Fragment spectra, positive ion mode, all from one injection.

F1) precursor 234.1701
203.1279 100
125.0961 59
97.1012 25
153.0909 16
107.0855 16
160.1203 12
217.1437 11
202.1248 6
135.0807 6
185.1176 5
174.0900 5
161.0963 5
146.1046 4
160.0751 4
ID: Ion C11H24NO4+, likely [M+NH4]+ of C11H20O4; structure open. (p = 0.97). Retention time: 557 s.
Possible structures for C11H20O4 [M+NH4]+ (probability): Dimethyl azelate, COC(=O)CCCCCCCC(=O)OC: 0.51 | 10-Methoxy-10-oxodecanoic acid, COC(=O)CCCCCCCCC(=O)O: 0.06 | not listed: 0.43
Fragment ions: 97.1012 = C7H13+ (C4H11NO4 lost) | 107.0855 = C8H11+ (C3H13NO4 lost) | 125.0961 = C8H13O+ (C3H11NO3 lost) | 135.0807 = C9H11O+ (C2H13NO3 lost) | 153.0909 = C9H13O2+ (C2H11NO2 lost) | 185.1176 = C10H17O3+ (CH7NO lost) | 203.1279 = C10H19O4+ (CH5N lost) | 217.1437 = C11H21O4+ (NH3 lost)

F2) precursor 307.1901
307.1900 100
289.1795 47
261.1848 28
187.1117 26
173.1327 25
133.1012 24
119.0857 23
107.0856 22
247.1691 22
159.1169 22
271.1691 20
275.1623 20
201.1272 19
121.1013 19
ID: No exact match. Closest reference: Damsin, C=C1C(=O)OC2C1CCC(C)C1CCC(=O)C12C ([M+H]+ 249.1485), shifted by +58.0419 (+C3H6O). So [M+H]+ of C18H26O4. The link is tentative. Retention time: 558 s.
Fragment ions: 107.0856 = C8H11+ | 119.0857 = C9H11+ (C9H16O4 lost) | 121.1013 = C9H13+ (C9H14O4 lost) | 159.1169 = C12H15+ (C6H12O4 lost) | 187.1117 = C13H15O+ (C5H12O3 lost) | 201.1272 = C14H17O+ (C4H10O3 lost) | 247.1691 = C16H23O2+ (C2H4O2 lost) | 261.1848 = C17H25O2+ (CH2O2 lost) | 271.1691 = C18H23O2+ (2 H2O lost) | 289.1795 = C18H25O3+ (H2O lost) | 307.1900 = C18H27O4+ precursor

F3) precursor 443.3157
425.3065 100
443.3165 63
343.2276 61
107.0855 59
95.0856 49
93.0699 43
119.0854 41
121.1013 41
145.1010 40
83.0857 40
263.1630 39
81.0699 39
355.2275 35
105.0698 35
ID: The ion is C28H43O4+. (p = 1.00). Retention time: 561 s.
Fragment ions: 81.0699 = C6H9+ | 83.0857 = C6H11+ | 93.0699 = C7H9+ | 95.0856 = C7H11+ | 105.0698 = C8H9+ | 107.0855 = C8H11+ | 119.0854 = C9H11+ | 121.1013 = C9H13+ | 343.2276 = C22H31O3+ (C6H12O lost) | 355.2275 = C23H31O3+ (C5H12O lost) | 425.3065 = C28H41O3+ (H2O lost) | 443.3165 = C28H43O4+ precursor

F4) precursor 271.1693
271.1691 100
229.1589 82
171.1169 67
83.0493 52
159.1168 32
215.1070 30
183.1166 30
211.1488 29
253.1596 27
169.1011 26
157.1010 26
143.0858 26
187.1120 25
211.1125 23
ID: The ion is C18H23O2+. (p = 0.99). Retention time: 566 s.
Fragment ions: 83.0493 = C5H7O+ (C13H16O lost) | 143.0858 = C11H11+ (C7H12O2 lost) | 157.1010 = C12H13+ (C6H10O2 lost) | 159.1168 = C12H15+ (C6H8O2 lost) | 169.1011 = C13H13+ (C5H10O2 lost) | 171.1169 = C13H15+ (C5H8O2 lost) | 183.1166 = C14H15+ (C4H8O2 lost) | 187.1120 = C13H15O+ (C5H8O lost) | 211.1125 = C15H15O+ (C3H8O lost) | 211.1488 = C16H19+ (C2H4O2 lost) | 215.1070 = C14H15O2+ (C4H8 lost) | 229.1589 = C16H21O+ (C2H2O lost) | 253.1596 = C18H21O+ (H2O lost) | 271.1691 = C18H23O2+ precursor

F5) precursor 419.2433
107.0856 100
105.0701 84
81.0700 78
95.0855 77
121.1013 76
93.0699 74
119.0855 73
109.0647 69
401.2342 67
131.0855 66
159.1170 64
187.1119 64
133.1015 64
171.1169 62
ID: The ion is C24H35O6+. (p = 0.99). Retention time: 571 s.
Fragment ions: 81.0700 = C6H9+ | 93.0699 = C7H9+ | 95.0855 = C7H11+ | 105.0701 = C8H9+ | 107.0856 = C8H11+ | 109.0647 = C7H9O+ | 119.0855 = C9H11+ | 121.1013 = C9H13+ | 131.0855 = C10H11+ | 159.1170 = C12H15+ | 171.1169 = C13H15+ | 187.1119 = C13H15O+

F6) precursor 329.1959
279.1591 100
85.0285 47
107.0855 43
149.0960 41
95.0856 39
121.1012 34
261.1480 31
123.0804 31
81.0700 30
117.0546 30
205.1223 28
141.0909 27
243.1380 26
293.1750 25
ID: Ion C17H29O6+, likely [M+H]+ of C17H28O6; structure open. (p = 0.90). Retention time: 571 s.
Fragment ions: 81.0700 = C6H9+ | 85.0285 = C4H5O2+ | 95.0856 = C7H11+ | 107.0855 = C8H11+ | 117.0546 = C5H9O3+ | 121.1012 = C9H13+ | 123.0804 = C8H11O+ | 141.0909 = C8H13O2+ (C9H16O4 lost) | 149.0960 = C10H13O+ (C7H16O5 lost) | 243.1380 = C16H19O2+ (CH10O4 lost) | 261.1480 = C16H21O3+ (CH8O3 lost) | 279.1591 = C16H23O4+ (CH6O2 lost) | 293.1750 = C17H25O4+ (2 H2O lost)

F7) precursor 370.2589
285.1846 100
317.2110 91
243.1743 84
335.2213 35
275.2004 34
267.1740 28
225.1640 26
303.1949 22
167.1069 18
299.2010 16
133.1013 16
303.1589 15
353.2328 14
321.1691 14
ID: The ion is C20H36NO5+. (p = 1.00). Retention time: 572 s.
Fragment ions: 167.1069 = C10H15O2+ | 225.1640 = C17H21+ (C3H15NO5 lost) | 243.1743 = C17H23O+ (C3H13NO4 lost) | 267.1740 = C19H23O+ (CH13NO4 lost) | 275.2004 = C18H27O2+ (C2H9NO3 lost) | 285.1846 = C19H25O2+ (CH11NO3 lost) | 299.2010 = C20H27O2+ (H9NO3 lost) | 303.1949 = C19H27O3+ (CH9NO2 lost) | 317.2110 = C20H29O3+ (2 H2O + NH3 lost) | 335.2213 = C20H31O4+ (H2O + NH3 lost) | 353.2328 = C20H33O5+ (NH3 lost)

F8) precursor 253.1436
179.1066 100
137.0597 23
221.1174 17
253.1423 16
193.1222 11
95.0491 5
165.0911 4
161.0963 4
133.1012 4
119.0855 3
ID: Level 3: related to the [M+H-H2O]+ ion of Methyl jasmonate, CCC=CCC1C(=O)CCC1CC(=O)OC, with +CH2O2 (+46.0055 Da). Ion formula C14H21O4+. The link is tentative. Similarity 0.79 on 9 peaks. Retention time: 574 s.
Fragment ions: 119.0855 = C9H11+ (C5H10O4 lost) | 137.0597 = C8H9O2+ (C6H12O2 lost) | 165.0911 = C10H13O2+ (C4H8O2 lost) | 179.1066 = C11H15O2+ (C3H6O2 lost) | 193.1222 = C12H17O2+ (C2H4O2 lost) | 221.1174 = C13H17O3+ (CH4O lost) | 253.1423 = C14H21O4+ precursor

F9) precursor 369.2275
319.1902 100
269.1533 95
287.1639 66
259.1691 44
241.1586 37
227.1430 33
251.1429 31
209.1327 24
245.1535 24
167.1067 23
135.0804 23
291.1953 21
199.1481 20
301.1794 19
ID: Ion C20H33O6+, likely [M+H]+ of C20H32O6; structure open. (p = 0.94). Retention time: 578 s.
Fragment ions: 135.0804 = C9H11O+ | 167.1067 = C10H15O2+ | 199.1481 = C15H19+ (C5H14O6 lost) | 241.1586 = C17H21O+ (C3H12O5 lost) | 251.1429 = C18H19O+ (C2H14O5 lost) | 259.1691 = C17H23O2+ (C3H10O4 lost) | 269.1533 = C18H21O2+ (C2H12O4 lost) | 287.1639 = C18H23O3+ (C2H10O3 lost) | 291.1953 = C18H27O3+ (C2H6O3 lost) | 301.1794 = C19H25O3+ (CH8O3 lost) | 319.1902 = C19H27O4+ (CH6O2 lost)

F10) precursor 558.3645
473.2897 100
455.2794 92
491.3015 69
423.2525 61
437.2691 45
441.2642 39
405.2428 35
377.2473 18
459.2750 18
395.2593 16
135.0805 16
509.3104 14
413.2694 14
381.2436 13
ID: Ion C29H52NO9+, likely [M+NH4]+ of C29H48O9; structure open. (p = 0.95). Retention time: 578 s.
Fragment ions: 135.0805 = C9H11O+ | 395.2593 = C26H35O3+ (C3H17NO6 lost) | 413.2694 = C26H37O4+ (C3H15NO5 lost) | 441.2642 = C27H37O5+ (C2H15NO4 lost) | 455.2794 = C28H39O5+ (CH13NO4 lost) | 459.2750 = C27H39O6+ (C2H13NO3 lost) | 473.2897 = C28H41O6+ (CH11NO3 lost) | 491.3015 = C28H43O7+ (CH9NO2 lost) | 509.3104 = C28H45O8+ (CH7NO lost)

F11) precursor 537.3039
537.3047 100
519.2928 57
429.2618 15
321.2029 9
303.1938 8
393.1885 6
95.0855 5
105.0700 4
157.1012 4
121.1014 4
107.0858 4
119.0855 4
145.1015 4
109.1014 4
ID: Ion C27H46NaO9+, likely [M+Na]+ of C27H46O9; structure open. (p = 0.97). Retention time: 579 s.
Fragment ions: 95.0855 = C7H11+ | 105.0700 = C8H9+ | 107.0858 = C8H11+ | 109.1014 = C8H13+ | 119.0855 = C9H11+ | 121.1014 = C9H13+ | 157.1012 = C12H13+ | 303.1938 = C17H28NaO3+ | 321.2029 = C17H30NaO4+ | 393.1885 = C19H30NaO7+ (C8H16O2 lost) | 519.2928 = C27H44NaO8+ (H2O lost) | 537.3047 = C27H46NaO9+ precursor

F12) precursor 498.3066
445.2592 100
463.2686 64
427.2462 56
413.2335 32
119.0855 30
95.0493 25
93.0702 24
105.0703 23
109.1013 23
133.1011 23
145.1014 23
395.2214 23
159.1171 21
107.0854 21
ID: Ion C26H44NO8+, likely [M+NH4]+ of C26H40O8; structure open. (p = 0.96). Retention time: 580 s.
Fragment ions: 93.0702 = C7H9+ | 95.0493 = C6H7O+ | 105.0703 = C8H9+ | 107.0854 = C8H11+ | 109.1013 = C8H13+ | 119.0855 = C9H11+ | 159.1171 = C12H15+ | 395.2214 = C25H31O4+ (CH13NO4 lost) | 413.2335 = C25H33O5+ (CH11NO3 lost) | 427.2462 = C26H35O5+ (H9NO3 lost) | 445.2592 = C26H37O6+ (2 H2O + NH3 lost) | 463.2686 = C26H39O7+ (H2O + NH3 lost)

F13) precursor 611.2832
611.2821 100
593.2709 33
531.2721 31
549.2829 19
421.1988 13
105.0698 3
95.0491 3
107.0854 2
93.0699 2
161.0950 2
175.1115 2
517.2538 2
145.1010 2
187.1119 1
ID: Ion C32H44NaO10+, likely [M+Na]+ of C32H44O10; structure open. (p = 0.95). Retention time: 582 s.
Fragment ions: 93.0699 = C7H9+ | 95.0491 = C6H7O+ | 105.0698 = C8H9+ | 107.0854 = C8H11+ | 175.1115 = C12H15O+ | 187.1119 = C13H15O+ | 421.1988 = C24H30NaO5+ (C8H14O5 lost) | 517.2538 = C30H38NaO6+ (C2H6O4 lost) | 531.2721 = C31H40NaO6+ (CH4O4 lost) | 549.2829 = C31H42NaO7+ (CH2O3 lost) | 593.2709 = C32H42NaO9+ (H2O lost) | 611.2821 = C32H44NaO10+ precursor

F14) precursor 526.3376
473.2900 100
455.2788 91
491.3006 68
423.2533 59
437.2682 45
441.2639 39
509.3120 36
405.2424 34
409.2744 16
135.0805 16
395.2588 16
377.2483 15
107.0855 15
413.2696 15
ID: Level 3: related to the [M+NH4]+ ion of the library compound, C=C1CC2C(C)(CCC(=O)O)C(C(C)(C)O)CCC2(C)C2(C(=O)OC)C(=O)C(C)(O)C(=O)C12C, with +C2H6 (+30.0470 Da). Formula C28H44O8, [M+NH4]+. The formula is firmer than the structure. Retention time: 583 s.
Fragment ions: 107.0855 = C8H11+ | 395.2588 = C26H35O3+ (C2H13NO5 lost) | 413.2696 = C26H37O4+ (C2H11NO4 lost) | 423.2533 = C27H35O4+ (CH13NO4 lost) | 437.2682 = C28H37O4+ (H11NO4 lost) | 441.2639 = C27H37O5+ (CH11NO3 lost) | 455.2788 = C28H39O5+ (H9NO3 lost) | 473.2900 = C28H41O6+ (2 H2O + NH3 lost) | 491.3006 = C28H43O7+ (H2O + NH3 lost)

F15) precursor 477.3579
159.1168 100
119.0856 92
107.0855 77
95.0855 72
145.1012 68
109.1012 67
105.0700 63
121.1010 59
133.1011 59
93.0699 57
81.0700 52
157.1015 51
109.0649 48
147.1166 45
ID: The ion is C29H49O5+. (p = 0.99). Retention time: 585 s.
Fragment ions: 81.0700 = C6H9+ | 93.0699 = C7H9+ | 95.0855 = C7H11+ | 105.0700 = C8H9+ | 107.0855 = C8H11+ | 109.0649 = C7H9O+ | 109.1012 = C8H13+ | 119.0856 = C9H11+ | 121.1010 = C9H13+ | 147.1166 = C11H15+ | 157.1015 = C12H13+ | 159.1168 = C12H15+

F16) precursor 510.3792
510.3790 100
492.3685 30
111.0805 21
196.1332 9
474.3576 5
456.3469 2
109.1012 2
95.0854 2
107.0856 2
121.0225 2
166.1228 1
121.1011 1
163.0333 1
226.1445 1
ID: Ion C29H52NO6+, likely [M+H]+ of C29H51NO6; structure open. (p = 0.70). Retention time: 588 s.
Fragment ions: 95.0854 = C7H11+ | 107.0856 = C8H11+ | 109.1012 = C8H13+ | 111.0805 = C7H11O+ | 121.1011 = C9H13+ | 166.1228 = C10H16NO+ | 196.1332 = C11H18NO2+ | 226.1445 = C12H20NO3+ | 456.3469 = C29H46NO3+ (3 H2O lost) | 474.3576 = C29H48NO4+ (2 H2O lost) | 492.3685 = C29H50NO5+ (H2O lost) | 510.3790 = C29H52NO6+ precursor

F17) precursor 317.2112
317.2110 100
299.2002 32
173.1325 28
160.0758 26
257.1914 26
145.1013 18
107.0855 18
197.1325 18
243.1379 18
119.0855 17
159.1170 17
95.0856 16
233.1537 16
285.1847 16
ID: The ion is C20H29O3+. (p = 0.99). Retention time: 589 s.
Fragment ions: 95.0856 = C7H11+ | 107.0855 = C8H11+ | 119.0855 = C9H11+ (C11H18O3 lost) | 159.1170 = C12H15+ (C8H14O3 lost) | 173.1325 = C13H17+ (C7H12O3 lost) | 197.1325 = C15H17+ (C5H12O3 lost) | 233.1537 = C15H21O2+ (C5H8O lost) | 243.1379 = C16H19O2+ (C4H10O lost) | 285.1847 = C19H25O2+ (CH4O lost) | 299.2002 = C20H27O2+ (H2O lost) | 317.2110 = C20H29O3+ precursor

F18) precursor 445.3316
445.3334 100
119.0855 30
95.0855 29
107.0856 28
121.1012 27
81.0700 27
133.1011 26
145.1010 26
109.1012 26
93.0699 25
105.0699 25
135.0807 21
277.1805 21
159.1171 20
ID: The ion is C28H45O4+. (p = 1.00). Retention time: 589 s.
Fragment ions: 81.0700 = C6H9+ | 93.0699 = C7H9+ | 95.0855 = C7H11+ | 105.0699 = C8H9+ | 107.0856 = C8H11+ | 109.1012 = C8H13+ | 119.0855 = C9H11+ | 121.1012 = C9H13+ | 135.0807 = C9H11O+ | 159.1171 = C12H15+ | 277.1805 = C17H25O3+ (C11H20O lost) | 445.3334 = C28H45O4+ precursor

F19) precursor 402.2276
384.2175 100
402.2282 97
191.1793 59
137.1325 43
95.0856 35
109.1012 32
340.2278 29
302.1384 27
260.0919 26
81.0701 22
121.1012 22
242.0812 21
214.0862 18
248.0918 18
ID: The ion is C23H32NO5+. (p = 1.00). Retention time: 590 s.
Fragment ions: 81.0701 = C6H9+ | 95.0856 = C7H11+ | 109.1012 = C8H13+ | 121.1012 = C9H13+ | 137.1325 = C10H17+ | 191.1793 = C14H23+ | 214.0862 = C13H12NO2+ (C10H20O3 lost) | 242.0812 = C14H12NO3+ (C9H20O2 lost) | 248.0918 = C13H14NO4+ (C10H18O lost) | 260.0919 = C14H14NO4+ (C9H18O lost) | 302.1384 = C17H20NO4+ (C6H12O lost) | 340.2278 = C22H30NO2+ (CH2O3 lost) | 384.2175 = C23H30NO4+ (H2O lost) | 402.2282 = C23H32NO5+ precursor

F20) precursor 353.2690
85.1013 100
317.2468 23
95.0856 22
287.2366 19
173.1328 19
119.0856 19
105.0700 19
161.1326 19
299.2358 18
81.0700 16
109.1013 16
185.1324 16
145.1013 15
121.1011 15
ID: Ion C21H37O4+, likely [M+H]+ of C21H36O4; structure open. (p = 0.85). Retention time: 591 s.
Fragment ions: 81.0700 = C6H9+ | 85.1013 = C6H13+ | 95.0856 = C7H11+ | 105.0700 = C8H9+ | 109.1013 = C8H13+ | 119.0856 = C9H11+ | 121.1011 = C9H13+ | 161.1326 = C12H17+ (C9H20O4 lost) | 173.1328 = C13H17+ (C8H20O4 lost) | 185.1324 = C14H17+ (C7H20O4 lost) | 287.2366 = C20H31O+ (CH6O3 lost) | 299.2358 = C21H31O+ (3 H2O lost) | 317.2468 = C21H33O2+ (2 H2O lost)

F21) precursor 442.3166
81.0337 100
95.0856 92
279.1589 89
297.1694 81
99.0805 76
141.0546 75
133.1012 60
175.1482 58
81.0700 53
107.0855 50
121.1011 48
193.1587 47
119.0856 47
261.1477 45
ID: Ion C24H44NO6+, likely [M+NH4]+ of C24H40O6; structure open. (p = 0.97). Retention time: 592 s.
Fragment ions: 81.0337 = C5H5O+ | 81.0700 = C6H9+ | 95.0856 = C7H11+ | 99.0805 = C6H11O+ | 107.0855 = C8H11+ | 119.0856 = C9H11+ | 121.1011 = C9H13+ | 141.0546 = C7H9O3+ | 175.1482 = C13H19+ | 193.1587 = C13H21O+ | 297.1694 = C16H25O5+ (C8H19NO lost)

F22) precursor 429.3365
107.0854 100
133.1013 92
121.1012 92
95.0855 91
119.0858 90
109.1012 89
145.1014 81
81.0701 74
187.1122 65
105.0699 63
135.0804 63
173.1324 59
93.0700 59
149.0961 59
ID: The ion is C28H45O3+. (p = 1.00). Retention time: 592 s.
Fragment ions: 81.0701 = C6H9+ | 93.0700 = C7H9+ | 95.0855 = C7H11+ | 105.0699 = C8H9+ | 107.0854 = C8H11+ | 109.1012 = C8H13+ | 119.0858 = C9H11+ | 121.1012 = C9H13+ | 135.0804 = C9H11O+ | 149.0961 = C10H13O+ | 173.1324 = C13H17+ | 187.1122 = C13H15O+

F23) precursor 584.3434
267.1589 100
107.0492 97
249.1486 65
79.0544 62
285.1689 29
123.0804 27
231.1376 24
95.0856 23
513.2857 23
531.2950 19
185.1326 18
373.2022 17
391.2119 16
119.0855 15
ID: Ion C30H50NO10+, likely [M+NH4]+ of C30H46O10; structure open. (p = 0.98). Retention time: 595 s.
Fragment ions: 79.0544 = C6H7+ | 95.0856 = C7H11+ | 107.0492 = C7H7O+ | 119.0855 = C9H11+ | 123.0804 = C8H11O+ | 185.1326 = C14H17+ | 231.1376 = C15H19O2+ | 249.1486 = C15H21O3+ | 267.1589 = C15H23O4+ | 285.1689 = C15H25O5+ | 391.2119 = C22H31O6+ (C8H19NO4 lost) | 513.2857 = C30H41O7+ (H9NO3 lost) | 531.2950 = C30H43O8+ (2 H2O + NH3 lost)

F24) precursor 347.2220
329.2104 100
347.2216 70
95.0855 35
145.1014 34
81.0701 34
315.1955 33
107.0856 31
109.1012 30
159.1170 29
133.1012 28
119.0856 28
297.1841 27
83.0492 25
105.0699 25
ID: The ion is C21H31O4+. (p = 1.00). Retention time: 596 s.
Fragment ions: 81.0701 = C6H9+ | 83.0492 = C5H7O+ | 95.0855 = C7H11+ | 105.0699 = C8H9+ | 107.0856 = C8H11+ | 109.1012 = C8H13+ | 119.0856 = C9H11+ | 159.1170 = C12H15+ (C9H16O4 lost) | 297.1841 = C20H25O2+ (CH6O2 lost) | 315.1955 = C20H27O3+ (CH4O lost) | 329.2104 = C21H29O3+ (H2O lost) | 347.2216 = C21H31O4+ precursor

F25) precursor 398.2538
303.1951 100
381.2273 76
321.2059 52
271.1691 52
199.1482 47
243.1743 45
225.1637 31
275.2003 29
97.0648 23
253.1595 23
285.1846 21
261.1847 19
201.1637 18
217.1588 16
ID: Ion C21H36NO6+, likely [M+NH4]+ of C21H32O6; structure open. (p = 0.98). Retention time: 605 s.
Fragment ions: 97.0648 = C6H9O+ | 199.1482 = C15H19+ (C6H17NO6 lost) | 201.1637 = C15H21+ (C6H15NO6 lost) | 217.1588 = C15H21O+ (C6H15NO5 lost) | 253.1595 = C18H21O+ (C3H15NO5 lost) | 261.1847 = C17H25O2+ (C4H11NO4 lost) | 271.1691 = C18H23O2+ (C3H13NO4 lost) | 275.2003 = C18H27O2+ (C3H9NO4 lost) | 285.1846 = C19H25O2+ (C2H11NO4 lost) | 303.1951 = C19H27O3+ (C2H9NO3 lost) | 321.2059 = C19H29O4+ (C2H7NO2 lost) | 381.2273 = C21H33O6+ (NH3 lost)

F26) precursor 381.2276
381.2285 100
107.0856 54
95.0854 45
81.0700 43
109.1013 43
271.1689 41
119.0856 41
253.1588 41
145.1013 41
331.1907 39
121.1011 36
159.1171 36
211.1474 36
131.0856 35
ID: Ion formula probably C21H33O6+. (p = 0.57) May be an in-source fragment of F25. Retention time: 607 s.
Fragment ions: 81.0700 = C6H9+ | 95.0854 = C7H11+ | 107.0856 = C8H11+ | 109.1013 = C8H13+ | 119.0856 = C9H11+ | 121.1011 = C9H13+ | 131.0856 = C10H11+ | 159.1171 = C12H15+ | 253.1588 = C18H21O+ (C3H12O5 lost) | 271.1689 = C18H23O2+ (C3H10O4 lost) | 331.1907 = C20H27O4+ (CH6O2 lost) | 381.2285 = C21H33O6+ precursor

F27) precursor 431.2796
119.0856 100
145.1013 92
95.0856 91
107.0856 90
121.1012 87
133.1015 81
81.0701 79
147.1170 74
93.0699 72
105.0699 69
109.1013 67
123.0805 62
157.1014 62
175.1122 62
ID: The ion is C26H39O5+. (p = 0.98). Retention time: 609 s.
Fragment ions: 81.0701 = C6H9+ | 93.0699 = C7H9+ | 95.0856 = C7H11+ | 105.0699 = C8H9+ | 107.0856 = C8H11+ | 109.1013 = C8H13+ | 119.0856 = C9H11+ | 121.1012 = C9H13+ | 123.0805 = C8H11O+ | 147.1170 = C11H15+ | 157.1014 = C12H13+ | 175.1122 = C12H15O+

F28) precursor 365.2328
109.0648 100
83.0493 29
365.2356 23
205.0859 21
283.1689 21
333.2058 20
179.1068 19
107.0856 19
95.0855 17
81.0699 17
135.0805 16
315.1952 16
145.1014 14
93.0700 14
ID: The ion is C21H33O5+. (p = 0.99). Retention time: 611 s.
Fragment ions: 81.0699 = C6H9+ | 83.0493 = C5H7O+ | 93.0700 = C7H9+ | 95.0855 = C7H11+ | 107.0856 = C8H11+ | 109.0648 = C7H9O+ | 135.0805 = C9H11O+ | 179.1068 = C11H15O2+ (C10H18O3 lost) | 205.0859 = C12H13O3+ (C9H20O2 lost) | 283.1689 = C19H23O2+ (C2H10O3 lost) | 315.1952 = C20H27O3+ (CH6O2 lost) | 333.2058 = C20H29O4+ (CH4O lost) | 365.2356 = C21H33O5+ precursor

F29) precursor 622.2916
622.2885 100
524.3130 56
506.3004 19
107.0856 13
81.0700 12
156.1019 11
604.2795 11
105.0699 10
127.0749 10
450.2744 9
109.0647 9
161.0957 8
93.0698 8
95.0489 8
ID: Formula C28H49NO10P2 ([M+H]+), rings plus double bonds: 6. No structure assigned. Retention time: 611 s.
Fragment ions: 81.0700 = C6H9+ | 93.0698 = C7H9+ | 95.0489 = C6H7O+ | 105.0699 = C8H9+ | 107.0856 = C8H11+ | 109.0647 = C7H9O+ | 127.0749 = C7H11O2+ | 156.1019 = C8H14NO2+ | 161.0957 = C11H13O+ | 524.3130 = C28H47NO6P+ (H3PO4 lost) | 604.2795 = C28H48NO9P2+ (H2O lost) | 622.2885 = C28H50NO10P2+ precursor

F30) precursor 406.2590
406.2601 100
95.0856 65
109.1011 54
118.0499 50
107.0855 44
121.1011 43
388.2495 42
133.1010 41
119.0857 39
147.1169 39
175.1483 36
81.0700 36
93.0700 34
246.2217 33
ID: The ion is C23H36NO5+. (p = 1.00). Retention time: 612 s.
Fragment ions: 81.0700 = C6H9+ | 93.0700 = C7H9+ | 95.0856 = C7H11+ | 107.0855 = C8H11+ | 109.1011 = C8H13+ | 118.0499 = C4H8NO3+ | 119.0857 = C9H11+ | 121.1011 = C9H13+ | 147.1169 = C11H15+ | 175.1483 = C13H19+ | 246.2217 = C17H28N+ (C6H8O5 lost) | 388.2495 = C23H34NO4+ (H2O lost) | 406.2601 = C23H36NO5+ precursor

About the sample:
Source given for the study: environmental samples
Instrument: Q Exactive
Study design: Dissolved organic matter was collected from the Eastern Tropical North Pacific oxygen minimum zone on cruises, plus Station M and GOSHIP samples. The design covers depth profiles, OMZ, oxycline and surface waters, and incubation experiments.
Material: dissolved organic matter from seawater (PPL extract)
Extract: solid phase extraction (PPL), methanol
Method: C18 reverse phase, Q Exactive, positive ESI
Dataset: Lab ETNP 2017 and 2018
